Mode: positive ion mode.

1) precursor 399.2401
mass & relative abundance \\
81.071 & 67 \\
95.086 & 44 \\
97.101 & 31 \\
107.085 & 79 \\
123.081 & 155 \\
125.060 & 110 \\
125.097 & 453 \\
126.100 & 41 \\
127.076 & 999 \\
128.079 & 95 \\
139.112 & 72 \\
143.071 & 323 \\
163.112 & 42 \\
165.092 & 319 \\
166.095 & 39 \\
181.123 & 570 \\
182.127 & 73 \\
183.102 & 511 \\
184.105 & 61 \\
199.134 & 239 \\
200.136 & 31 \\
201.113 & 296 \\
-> Putatively 2-[5-[2-[2-[5-(2-oxopropyl)oxolan-2-yl]propanoyloxy]butyl]oxolan-2-yl]propanoic acid (C21H34O7, [M+H]+): CCC(CC1CCC(C(C)C(=O)O)O1)OC(=O)C(C)C1CCC(CC(C)=O)O1. Observed at 8.4 min.
Peak formulas, by exact mass: 81.071 C6H9+; 95.086 C7H11+; 97.101 C7H13+; 107.085 C8H11+; 123.081 C8H11O+; 125.060 C7H9O2+; 125.097 C8H13O+; 127.076 C7H11O2+ (piece *C1CCC(CC(C)=O)O1); 139.112 C9H15O+; 143.071 C7H11O3+ (piece *C1CCC(C(C)C(=O)O)O1); 163.112 C11H15O+; 165.092 C10H13O2+; 181.123 C11H17O2+; 183.102 C10H15O3+ (piece *C(=O)C(C)C1CCC(CC(C)=O)O1); 199.134 C11H19O3+ (piece *C(CC)CC1CCC(C(C)C(=O)O)O1); 201.113 C10H17O4+ (piece *OC(=O)C(C)C1CCC(CC(C)=O)O1)

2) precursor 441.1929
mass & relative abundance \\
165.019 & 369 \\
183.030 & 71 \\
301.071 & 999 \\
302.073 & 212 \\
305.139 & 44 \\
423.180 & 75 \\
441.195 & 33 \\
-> The ion is C25H29O7+. Observed at 8.7 min.
Peak formulas, by exact mass: 165.019 C8H5O4+; 183.030 C8H7O5+; 301.071 C16H13O6+; 305.139 C17H21O5+; 423.180 C25H27O6+; 441.195 C25H29O7+ precursor

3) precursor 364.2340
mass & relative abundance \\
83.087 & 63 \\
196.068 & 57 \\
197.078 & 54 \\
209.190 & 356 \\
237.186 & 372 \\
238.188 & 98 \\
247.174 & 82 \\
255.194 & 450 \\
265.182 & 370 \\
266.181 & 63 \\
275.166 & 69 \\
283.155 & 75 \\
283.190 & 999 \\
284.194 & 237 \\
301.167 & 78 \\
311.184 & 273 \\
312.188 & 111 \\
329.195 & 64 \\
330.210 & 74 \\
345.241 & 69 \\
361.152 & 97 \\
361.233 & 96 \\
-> The ion is C17H34NO7+. Observed at 8.7 min.
Peak formulas, by exact mass: 209.190 C14H25O+; 237.186 C15H25O2+; 265.182 C16H25O3+; 275.166 C17H23O3+; 283.155 C15H23O5+; 283.190 C16H27O4+; 301.167 C15H25O6+; 311.184 C17H27O5+; 329.195 C17H29O6+
Ranked candidates for C17H30O7 [M+NH4]+: 3-Hydroxytetradecane-1,3,4-tricarboxylate, CCCCCCCCCCC(C(=O)O)C(O)(CCC(=O)O)C(=O)O, p=47%; 2-hydroxytetradecane-1,2,3-tricarboxylic acid, CCCCCCCCCCCC(C(=O)O)C(O)(CC(=O)O)C(=O)O, p=4%; something else, p=49%

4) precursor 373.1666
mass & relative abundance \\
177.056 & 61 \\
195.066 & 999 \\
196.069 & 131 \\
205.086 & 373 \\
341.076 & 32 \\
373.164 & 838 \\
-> Likely formula C21H24O6 ([M+H]+, ion C21H25O6+). Likely class: Linear 1,3-diarylpropanoids. Observed at 9.2 min.
Peak formulas, by exact mass: 177.056 C10H9O3+; 195.066 C10H11O4+; 205.086 C12H13O3+; 373.164 C21H25O6+ precursor
Ranked candidates for C21H24O6 [M+H]+: CCOc1ccc(C=CC(=O)c2c(OC)cc(OC)cc2OC)cc1OC (in silico), p=14%; CCOc1cc(C=CC(=O)c2c(OC)cc(OC)cc2OC)ccc1OC (in silico), p=3%; something else, p=83%

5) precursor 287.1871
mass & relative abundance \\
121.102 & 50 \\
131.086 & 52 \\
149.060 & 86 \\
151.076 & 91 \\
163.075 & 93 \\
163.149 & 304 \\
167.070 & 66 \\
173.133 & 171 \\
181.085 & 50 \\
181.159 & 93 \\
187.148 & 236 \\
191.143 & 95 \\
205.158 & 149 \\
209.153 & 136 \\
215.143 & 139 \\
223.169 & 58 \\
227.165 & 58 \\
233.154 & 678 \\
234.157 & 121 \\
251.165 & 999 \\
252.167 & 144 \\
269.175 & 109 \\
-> Likely formula C15H26O5 ([M+H]+, ion C15H27O5+). Observed at 8.4 min.
Peak formulas, by exact mass: 121.102 C9H13+; 131.086 C10H11+; 149.060 C9H9O2+; 151.076 C9H11O2+; 163.149 C12H19+; 173.133 C13H17+; 181.159 C12H21O+; 187.148 C14H19+; 191.143 C13H19O+; 205.158 C14H21O+; 209.153 C13H21O2+; 215.143 C15H19O+; 223.169 C14H23O2+; 227.165 C13H23O3+; 233.154 C15H21O2+; 251.165 C15H23O3+; 269.175 C15H25O4+

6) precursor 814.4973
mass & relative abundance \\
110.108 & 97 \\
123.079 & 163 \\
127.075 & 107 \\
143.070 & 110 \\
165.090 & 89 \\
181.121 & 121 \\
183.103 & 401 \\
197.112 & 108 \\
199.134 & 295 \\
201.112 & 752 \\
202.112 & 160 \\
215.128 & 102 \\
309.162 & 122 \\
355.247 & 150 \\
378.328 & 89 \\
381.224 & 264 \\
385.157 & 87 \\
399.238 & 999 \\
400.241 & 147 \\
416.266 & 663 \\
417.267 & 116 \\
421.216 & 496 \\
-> The ion is C42H72NO14+. Observed at 8.5 min.
Peak formulas, by exact mass: 127.075 C7H11O2+; 143.070 C7H11O3+; 183.103 C10H15O3+; 199.134 C11H19O3+; 201.112 C10H17O4+; 215.128 C11H19O4+; 355.247 C20H35O5+; 381.224 C28H29O+; 399.238 C21H35O7+; 416.266 C21H38NO7+; 421.216 C30H29O2+

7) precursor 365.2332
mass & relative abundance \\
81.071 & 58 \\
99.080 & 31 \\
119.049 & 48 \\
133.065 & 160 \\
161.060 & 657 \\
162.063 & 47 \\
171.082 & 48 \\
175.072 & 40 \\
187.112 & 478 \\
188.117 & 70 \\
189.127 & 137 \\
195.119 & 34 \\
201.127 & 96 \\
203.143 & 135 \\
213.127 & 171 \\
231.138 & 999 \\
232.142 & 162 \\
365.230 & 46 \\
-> The ion is C21H33O5+. Observed at 9.2 min.
Peak formulas, by exact mass: 81.071 C6H9+; 119.049 C8H7O+; 133.065 C9H9O+; 161.060 C10H9O2+; 187.112 C13H15O+; 189.127 C13H17O+; 201.127 C14H17O+; 203.143 C14H19O+; 231.138 C15H19O2+; 365.230 C21H33O5+ precursor
Ranked candidates for C21H34O6 [M+H-H2O]+: CCCCCC(=O)OC1C=C2COC(O)C2(O)C2(C)C(O)CCC(C)(C)C12, p=30%; something else, p=70%

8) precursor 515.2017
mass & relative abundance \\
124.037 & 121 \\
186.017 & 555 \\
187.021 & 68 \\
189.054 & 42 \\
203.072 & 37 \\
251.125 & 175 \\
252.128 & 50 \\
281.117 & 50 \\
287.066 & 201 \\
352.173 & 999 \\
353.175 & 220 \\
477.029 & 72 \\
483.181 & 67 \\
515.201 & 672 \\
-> [M+Na]+ of C24H32N2O9. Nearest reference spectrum 2-ethyl-4-[(Z)-2-[(3-formamido-2-hydroxybenzoyl)amino]but-2-enoyl]oxy-3-(2-methylbutanoyloxy)pentanoic acid, CCC(=NC(=O)c1cccc(NC=O)c1O)C(=O)OC(C)C(OC(=O)C(C)CC)C(CC)C(=O)O; the fit is partial, so an isomer is as likely. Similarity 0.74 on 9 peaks. Observed at 8.8 min.
Peak formulas, by exact mass: 124.037 C4H7NNaO2+; 186.017 C8H5NNaO3+; 352.173 C16H27NNaO6+; 515.201 C24H32N2NaO9+ precursor

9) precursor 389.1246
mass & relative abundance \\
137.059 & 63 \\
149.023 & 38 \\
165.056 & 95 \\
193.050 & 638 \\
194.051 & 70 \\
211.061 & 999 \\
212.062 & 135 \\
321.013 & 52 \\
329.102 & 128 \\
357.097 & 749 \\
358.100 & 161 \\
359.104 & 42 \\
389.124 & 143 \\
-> Formula C20H20O8, ion [M+H]+. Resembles 3-O-methylfunicone (CC=Cc1occ(C(=O)c2c(OC)cc(OC)cc2C(=O)OC)c(=O)c1OC) but not peak for peak; possibly an isomer. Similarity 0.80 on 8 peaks. Observed at 8.2 min.
Peak formulas, by exact mass: 137.059 C8H9O2+; 193.050 C10H9O4+; 211.061 C10H11O5+; 329.102 C18H17O6+; 357.097 C19H17O7+; 389.124 C20H21O8+ precursor

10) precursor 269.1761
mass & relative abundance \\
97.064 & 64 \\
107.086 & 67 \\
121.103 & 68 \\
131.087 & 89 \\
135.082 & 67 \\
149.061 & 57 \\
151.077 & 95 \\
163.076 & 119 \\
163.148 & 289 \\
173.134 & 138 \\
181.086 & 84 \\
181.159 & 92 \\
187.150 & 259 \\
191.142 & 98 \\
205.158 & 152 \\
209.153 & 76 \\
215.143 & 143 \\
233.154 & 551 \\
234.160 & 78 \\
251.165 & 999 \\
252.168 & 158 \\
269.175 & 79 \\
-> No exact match. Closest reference: FA 15:2;O3 ([M+H]+ 287.1853), shifted by -18.0106 (-H2O). That gives C15H25O4+. The scaffold is a hypothesis. Observed at 8.4 min.
Peak formulas, by exact mass: 107.086 C8H11+; 131.087 C10H11+; 151.077 C9H11O2+; 163.148 C12H19+; 173.134 C13H17+; 181.159 C12H21O+; 187.150 C14H19+; 205.158 C14H21O+; 209.153 C13H21O2+; 215.143 C15H19O+; 233.154 C15H21O2+; 251.165 C15H23O3+; 269.175 C15H25O4+ precursor

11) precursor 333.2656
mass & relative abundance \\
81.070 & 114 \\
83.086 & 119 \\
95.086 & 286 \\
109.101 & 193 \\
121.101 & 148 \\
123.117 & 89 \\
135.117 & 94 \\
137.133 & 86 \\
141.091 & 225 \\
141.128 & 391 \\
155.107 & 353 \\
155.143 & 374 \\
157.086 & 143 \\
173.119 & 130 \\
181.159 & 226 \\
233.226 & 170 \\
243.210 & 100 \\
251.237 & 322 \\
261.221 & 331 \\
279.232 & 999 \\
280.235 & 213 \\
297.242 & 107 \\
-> The ion is C18H37O5+. Another ion of the same compound would help confirm this. Observed at 8.8 min.
Peak formulas, by exact mass: 81.070 C6H9+; 83.086 C6H11+; 95.086 C7H11+; 109.101 C8H13+; 121.101 C9H13+; 123.117 C9H15+; 135.117 C10H15+; 137.133 C10H17+; 141.091 C8H13O2+; 141.128 C9H17O+; 155.107 C9H15O2+; 155.143 C10H19O+; 157.086 C8H13O3+; 181.159 C12H21O+; 233.226 C17H29+; 243.210 C18H27+; 251.237 C17H31O+; 261.221 C18H29O+; 279.232 C18H31O2+; 297.242 C18H33O3+

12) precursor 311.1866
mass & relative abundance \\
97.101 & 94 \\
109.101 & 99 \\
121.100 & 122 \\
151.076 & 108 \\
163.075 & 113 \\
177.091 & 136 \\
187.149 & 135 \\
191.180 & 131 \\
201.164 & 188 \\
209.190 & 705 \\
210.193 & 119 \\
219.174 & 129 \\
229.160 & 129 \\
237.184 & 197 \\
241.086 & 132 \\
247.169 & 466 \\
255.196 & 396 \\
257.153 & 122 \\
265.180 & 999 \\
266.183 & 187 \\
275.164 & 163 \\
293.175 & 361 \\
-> The ion is C17H27O5+. Observed at 9.4 min.
Peak formulas, by exact mass: 97.101 C7H13+; 109.101 C8H13+; 121.100 C9H13+; 151.076 C9H11O2+; 163.075 C10H11O2+; 177.091 C11H13O2+; 187.149 C14H19+; 191.180 C14H23+; 201.164 C15H21+; 209.190 C14H25O+; 219.174 C15H23O+; 229.160 C16H21O+; 237.184 C15H25O2+; 247.169 C16H23O2+; 255.196 C15H27O3+; 257.153 C17H21O2+; 265.180 C16H25O3+; 275.164 C17H23O3+; 293.175 C17H25O4+

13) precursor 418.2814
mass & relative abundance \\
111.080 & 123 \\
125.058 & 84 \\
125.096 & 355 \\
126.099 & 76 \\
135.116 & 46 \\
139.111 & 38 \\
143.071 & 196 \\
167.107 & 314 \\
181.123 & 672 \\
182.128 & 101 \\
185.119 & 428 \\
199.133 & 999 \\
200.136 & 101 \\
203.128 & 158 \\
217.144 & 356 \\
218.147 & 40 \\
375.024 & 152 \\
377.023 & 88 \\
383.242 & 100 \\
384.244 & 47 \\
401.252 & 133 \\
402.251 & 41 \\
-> Likely formula C21H36O7 ([M+NH4]+, ion C21H40NO7+). Observed at 8.3 min.
Peak formulas, by exact mass: 111.080 C7H11O+; 125.096 C8H13O+; 143.071 C7H11O3+; 167.107 C10H15O2+; 181.123 C11H17O2+; 185.119 C10H17O3+; 199.133 C11H19O3+; 203.128 C10H19O4+; 217.144 C11H21O4+; 383.242 C21H35O6+; 401.252 C21H37O7+; 402.251 C20H36NO7+
Ranked candidates for C21H36O7 [M+NH4]+: Bonactin, CCC(O)CC1CCC(C(C)C(=O)OC(C)CC2CCC(C(C)C(=O)O)O2)O1, p=24%; homononactyl nonactate, CCC(CC1CCC(C(C)C(=O)O)O1)OC(=O)C(C)C1CCC(CC(C)O)O1, p=8%; Feigrisolide C, CCC(O)CC1CCC(O)C(C)C(=O)OC(C)CC2CCC(O2)C(C)C(=O)O1, p=7%; something else, p=61%

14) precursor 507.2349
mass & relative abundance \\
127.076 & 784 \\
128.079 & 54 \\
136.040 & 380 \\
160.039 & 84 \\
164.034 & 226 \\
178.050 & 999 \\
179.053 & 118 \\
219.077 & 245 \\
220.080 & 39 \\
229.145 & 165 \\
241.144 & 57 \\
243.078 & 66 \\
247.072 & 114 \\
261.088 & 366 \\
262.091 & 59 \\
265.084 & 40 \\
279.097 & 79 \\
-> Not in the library, but it fragments like 2-ethyl-4-[(Z)-2-[(3-formamido-2-hydroxybenzoyl)amino]but-2-enoyl]oxy-3-(2-methylbutanoyloxy)pentanoic acid (CCC(=NC(=O)c1cccc(NC=O)c1O)C(=O)OC(C)C(OC(=O)C(C)CC)C(CC)C(=O)O) offset by +14.0157 = +CH2. Ion C25H35N2O9+, neutral C25H34N2O9. Reads as one more CH2 (methylated form or homolog). The scaffold is a hypothesis. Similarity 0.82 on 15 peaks. Observed at 8.9 min.
Peak formulas, by exact mass: 127.076 C7H11O2+; 136.040 C7H6NO2+; 160.039 C9H6NO2+; 164.034 C8H6NO3+; 178.050 C9H8NO3+; 219.077 C11H11N2O3+; 229.145 C12H21O4+; 243.078 C13H11N2O3+; 247.072 C12H11N2O4+; 261.088 C13H13N2O4+; 265.084 C12H13N2O5+; 279.097 C13H15N2O5+

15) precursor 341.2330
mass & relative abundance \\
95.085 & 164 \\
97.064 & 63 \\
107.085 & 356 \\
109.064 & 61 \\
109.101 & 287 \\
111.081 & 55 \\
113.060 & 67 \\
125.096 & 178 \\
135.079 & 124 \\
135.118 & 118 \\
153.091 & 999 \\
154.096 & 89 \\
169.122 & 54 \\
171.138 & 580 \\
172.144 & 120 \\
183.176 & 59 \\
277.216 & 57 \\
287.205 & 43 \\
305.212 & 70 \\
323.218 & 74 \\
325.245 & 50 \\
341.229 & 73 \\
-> The ion is C19H33O5+. Observed at 8.1 min.
Peak formulas, by exact mass: 95.085 C7H11+; 97.064 C6H9O+; 107.085 C8H11+; 109.101 C8H13+; 111.081 C7H11O+; 113.060 C6H9O2+; 125.096 C8H13O+; 135.118 C10H15+; 153.091 C9H13O2+; 171.138 C10H19O2+; 183.176 C12H23O+; 277.216 C18H29O2+; 305.212 C19H29O3+

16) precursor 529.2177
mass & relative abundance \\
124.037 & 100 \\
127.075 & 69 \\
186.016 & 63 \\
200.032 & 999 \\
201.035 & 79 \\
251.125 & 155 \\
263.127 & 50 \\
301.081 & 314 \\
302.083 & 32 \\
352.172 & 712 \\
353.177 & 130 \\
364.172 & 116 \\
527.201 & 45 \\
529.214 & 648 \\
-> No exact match. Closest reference: 2-ethyl-4-[(Z)-2-[(3-formamido-2-hydroxybenzoyl)amino]but-2-enoyl]oxy-3-(2-methylbutanoyloxy)pentanoic acid, CCC(=NC(=O)c1cccc(NC=O)c1O)C(=O)OC(C)C(OC(=O)C(C)CC)C(CC)C(=O)O ([M+Na]+ 515.2000), shifted by +14.0157 (+CH2). Likely C25H34N2O9, observed as [M+Na]+. The scaffold is a hypothesis. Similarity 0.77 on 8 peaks. Observed at 8.9 min.
Peak formulas, by exact mass: 124.037 C4H7NNaO2+; 127.075 C7H11O2+; 186.016 C8H5NNaO3+; 200.032 C9H7NNaO3+; 352.172 C16H27NNaO6+; 529.214 C25H34N2NaO9+ precursor

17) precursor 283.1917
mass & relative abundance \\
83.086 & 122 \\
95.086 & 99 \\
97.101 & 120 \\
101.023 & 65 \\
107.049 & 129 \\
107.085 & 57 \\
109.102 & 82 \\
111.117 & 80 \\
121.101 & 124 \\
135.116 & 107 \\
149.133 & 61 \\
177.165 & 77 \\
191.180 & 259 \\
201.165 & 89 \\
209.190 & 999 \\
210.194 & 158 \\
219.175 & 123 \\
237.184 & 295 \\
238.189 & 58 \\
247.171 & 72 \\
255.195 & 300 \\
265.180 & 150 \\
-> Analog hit: 2-[(1S)-1-carboxyundecyl]-5-oxotetrahydrofuran-2-carboxylic acid | CCCCCCCCCCC(C(=O)O)C1(C(=O)O)CCC(=O)O1 | [M+H]+ | delta -46.0055 | -CH2O2. That gives C16H26O4 ([M+H]+). The formula is firmer than the structure. Observed at 9.4 min.
Peak formulas, by exact mass: 83.086 C6H11+; 95.086 C7H11+; 101.023 C4H5O3+; 107.085 C8H11+; 109.102 C8H13+; 111.117 C8H15+; 121.101 C9H13+; 135.116 C10H15+; 191.180 C14H23+; 201.165 C15H21+; 209.190 C14H25O+; 219.175 C15H23O+; 237.184 C15H25O2+; 247.171 C16H23O2+; 255.195 C15H27O3+; 265.180 C16H25O3+

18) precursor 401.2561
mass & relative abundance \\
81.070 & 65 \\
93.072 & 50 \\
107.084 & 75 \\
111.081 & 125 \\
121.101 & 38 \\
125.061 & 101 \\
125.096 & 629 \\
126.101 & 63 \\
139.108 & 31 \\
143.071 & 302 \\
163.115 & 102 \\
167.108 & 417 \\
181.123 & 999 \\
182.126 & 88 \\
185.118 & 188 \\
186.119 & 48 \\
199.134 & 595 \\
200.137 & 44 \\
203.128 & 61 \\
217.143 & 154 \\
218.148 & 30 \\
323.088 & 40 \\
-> Likely formula C21H36O7 ([M+H]+, ion C21H37O7+). Observed at 8.3 min.
Peak formulas, by exact mass: 81.070 C6H9+; 111.081 C7H11O+; 125.061 C7H9O2+; 125.096 C8H13O+; 143.071 C7H11O3+; 167.108 C10H15O2+; 181.123 C11H17O2+; 185.118 C10H17O3+; 199.134 C11H19O3+; 203.128 C10H19O4+; 217.143 C11H21O4+
Ranked candidates for C21H36O7 [M+H]+: Bonactin, CCC(O)CC1CCC(C(C)C(=O)OC(C)CC2CCC(C(C)C(=O)O)O2)O1, p=46%; Feigrisolide C, CCC(O)CC1CCC(O)C(C)C(=O)OC(C)CC2CCC(O2)C(C)C(=O)O1, p=16%; homononactyl nonactate, CCC(CC1CCC(C(C)C(=O)O)O1)OC(=O)C(C)C1CCC(CC(C)O)O1, p=11%; something else, p=27%

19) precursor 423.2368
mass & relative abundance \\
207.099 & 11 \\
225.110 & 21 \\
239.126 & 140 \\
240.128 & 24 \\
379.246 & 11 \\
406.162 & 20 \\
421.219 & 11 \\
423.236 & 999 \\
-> [M+Na]+, C21H36O7, O1C(CC(C)OC(=O)C(C)C2CCC(CC(O)CC)O2)CCC1C(C)C(=O)O, Bonactin [level 2] A positional isomer or stereoisomer could give the same spectrum. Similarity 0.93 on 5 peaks. Observed at 8.3 min.
Peak formulas, by exact mass: 207.099 C10H16NaO3+; 225.110 C10H18NaO4+; 239.126 C11H20NaO4+; 379.246 C20H36NaO5+; 423.236 C21H36NaO7+ precursor

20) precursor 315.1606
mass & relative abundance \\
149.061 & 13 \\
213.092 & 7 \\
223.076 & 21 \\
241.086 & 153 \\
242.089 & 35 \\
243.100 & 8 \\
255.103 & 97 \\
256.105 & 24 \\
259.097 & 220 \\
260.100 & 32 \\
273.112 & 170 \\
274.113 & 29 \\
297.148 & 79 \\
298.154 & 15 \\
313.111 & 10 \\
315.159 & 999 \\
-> Putatively 6-(1,1-dimethylallyl)-2-(1-hydroxy-1-methylethyl)-2,3-dihydro-7h-furo[3,2-g]chromen-7-one (C19H22O4, [M+H]+): C=CC(C)(C)c1cc2cc3c(cc2oc1=O)OC(C(C)(C)O)C3 Stereochemistry is not determined. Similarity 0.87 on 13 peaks. Observed at 9.3 min.
Peak formulas, by exact mass: 213.092 C14H13O2+; 241.086 C15H13O3+; 255.103 C16H15O3+ (piece *C1Cc2cc3cc(C(C)(C)C=C)c(=O)oc3cc2O1); 259.097 C15H15O4+; 273.112 C16H17O4+; 315.159 C19H23O4+ precursor

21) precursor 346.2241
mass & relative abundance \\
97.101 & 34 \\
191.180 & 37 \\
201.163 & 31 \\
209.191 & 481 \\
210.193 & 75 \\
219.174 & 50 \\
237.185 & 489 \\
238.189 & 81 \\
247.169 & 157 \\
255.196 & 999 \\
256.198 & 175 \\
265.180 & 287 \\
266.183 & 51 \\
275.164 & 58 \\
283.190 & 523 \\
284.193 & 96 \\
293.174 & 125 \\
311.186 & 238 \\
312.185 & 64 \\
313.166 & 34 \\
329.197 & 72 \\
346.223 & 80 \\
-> Formula C17H28O6, ion [M+NH4]+. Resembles 2-[(1S)-1-carboxyundecyl]-5-oxotetrahydrofuran-2-carboxylic acid (CCCCCCCCCCC(C(=O)O)C1(C(=O)O)CCC(=O)O1) but not peak for peak; possibly an isomer. Chain isomers are possible. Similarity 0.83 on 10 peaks. Observed at 9.4 min.
Peak formulas, by exact mass: 201.163 C15H21+; 209.191 C14H25O+; 237.185 C15H25O2+; 247.169 C16H23O2+; 255.196 C15H27O3+; 265.180 C16H25O3+; 275.164 C17H23O3+; 283.190 C16H27O4+; 293.174 C17H25O4+; 311.186 C17H27O5+; 346.223 C17H32NO6+ precursor

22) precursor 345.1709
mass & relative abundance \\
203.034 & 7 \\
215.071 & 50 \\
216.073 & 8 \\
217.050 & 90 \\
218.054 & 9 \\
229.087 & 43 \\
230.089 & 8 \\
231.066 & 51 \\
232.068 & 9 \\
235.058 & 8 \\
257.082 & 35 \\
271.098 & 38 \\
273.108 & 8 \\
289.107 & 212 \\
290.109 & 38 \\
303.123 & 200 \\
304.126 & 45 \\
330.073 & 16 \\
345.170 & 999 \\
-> Likely formula C20H24O5 ([M+H]+, ion C20H25O5+). Observed at 9.1 min.
Peak formulas, by exact mass: 215.071 C13H11O3+; 217.050 C12H9O4+; 229.087 C14H13O3+; 231.066 C13H11O4+; 257.082 C15H13O4+; 271.098 C16H15O4+; 289.107 C16H17O5+; 303.123 C17H19O5+; 345.170 C20H25O5+ precursor

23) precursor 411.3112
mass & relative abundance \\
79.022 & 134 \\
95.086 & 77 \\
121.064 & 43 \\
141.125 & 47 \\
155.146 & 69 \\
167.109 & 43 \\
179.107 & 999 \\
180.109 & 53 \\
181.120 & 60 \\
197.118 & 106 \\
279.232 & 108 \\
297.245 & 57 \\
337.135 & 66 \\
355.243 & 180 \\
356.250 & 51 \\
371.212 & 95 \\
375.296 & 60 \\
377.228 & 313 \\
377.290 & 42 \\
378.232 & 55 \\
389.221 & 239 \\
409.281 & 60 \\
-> The ion is C24H43O5+. Observed at 8.8 min.
Peak formulas, by exact mass: 95.086 C7H11+; 121.064 C8H9O+; 179.107 C11H15O2+; 197.118 C11H17O3+; 279.232 C18H31O2+
Ranked candidates: CCCCCCCCCC(O)C(C)C(O)C(C=C(C)C1=CC(=O)C(C)CO1)CO as [M+H]+, p=15%; Sorbitan monooleate, CCCCCCCCC=CCCCCCCCC(=O)OCC(O)C1OCC(O)C1O as [M+H-H2O]+, p=7%; CCCCCCCCCC(=O)OCC1(CO)CC(=CC(C(C)C)C(C)C)C(=O)O1 as [M+H]+, p=3%; CCCCCCCCCC(C)(C)C(=O)OCC1(CO)CC(=C(CC)CC)C(=O)O1 as [M+H]+, p=3%; something else, p=72%

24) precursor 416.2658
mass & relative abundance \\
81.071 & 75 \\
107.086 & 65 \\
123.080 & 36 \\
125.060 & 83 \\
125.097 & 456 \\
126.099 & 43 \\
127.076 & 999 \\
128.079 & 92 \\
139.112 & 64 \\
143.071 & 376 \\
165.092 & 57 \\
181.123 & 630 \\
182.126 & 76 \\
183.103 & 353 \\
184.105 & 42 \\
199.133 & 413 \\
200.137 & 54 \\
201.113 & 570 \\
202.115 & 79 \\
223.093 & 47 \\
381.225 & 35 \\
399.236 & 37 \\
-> Putatively 2-[5-[2-[2-[5-(2-oxopropyl)oxolan-2-yl]propanoyloxy]butyl]oxolan-2-yl]propanoic acid (C21H34O7, [M+NH4]+): CCC(CC1CCC(C(C)C(=O)O)O1)OC(=O)C(C)C1CCC(CC(C)=O)O1. Observed at 8.4 min.
Peak formulas, by exact mass: 107.086 C8H11+; 123.080 C8H11O+; 125.060 C7H9O2+; 125.097 C8H13O+; 127.076 C7H11O2+ (piece *C1CCC(CC(C)=O)O1); 139.112 C9H15O+; 143.071 C7H11O3+ (piece *C1CCC(C(C)C(=O)O)O1); 165.092 C10H13O2+; 181.123 C11H17O2+; 183.103 C10H15O3+ (piece *C(=O)C(C)C1CCC(CC(C)=O)O1); 199.133 C11H19O3+ (piece *C(CC)CC1CCC(C(C)C(=O)O)O1); 201.113 C10H17O4+ (piece *OC(=O)C(C)C1CCC(CC(C)=O)O1)

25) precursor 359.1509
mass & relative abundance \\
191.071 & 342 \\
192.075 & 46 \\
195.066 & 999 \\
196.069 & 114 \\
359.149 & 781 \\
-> [M+H]+ of 3-(3,4-dimethoxyphenyl)-1-(2,4,6-trimethoxyphenyl)prop-2-en-1-one (C20H22O6); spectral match. COc1cc(OC)c(C(=O)C=Cc2ccc(OC)c(OC)c2)c(OC)c1. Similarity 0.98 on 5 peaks. Observed at 8.6 min.
Peak formulas, by exact mass: 191.071 C11H11O3+ (piece *C(=O)C=Cc1ccc(OC)c(OC)c1); 195.066 C10H11O4+ (piece *C(=O)c1c(OC)cc(OC)cc1OC); 359.149 C20H23O6+ precursor

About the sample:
Mass spectrometer: Maxis II HD Bruker q-TOF
Method: filtering window 7 Da
Material: NIH natural products library plate 15
Title: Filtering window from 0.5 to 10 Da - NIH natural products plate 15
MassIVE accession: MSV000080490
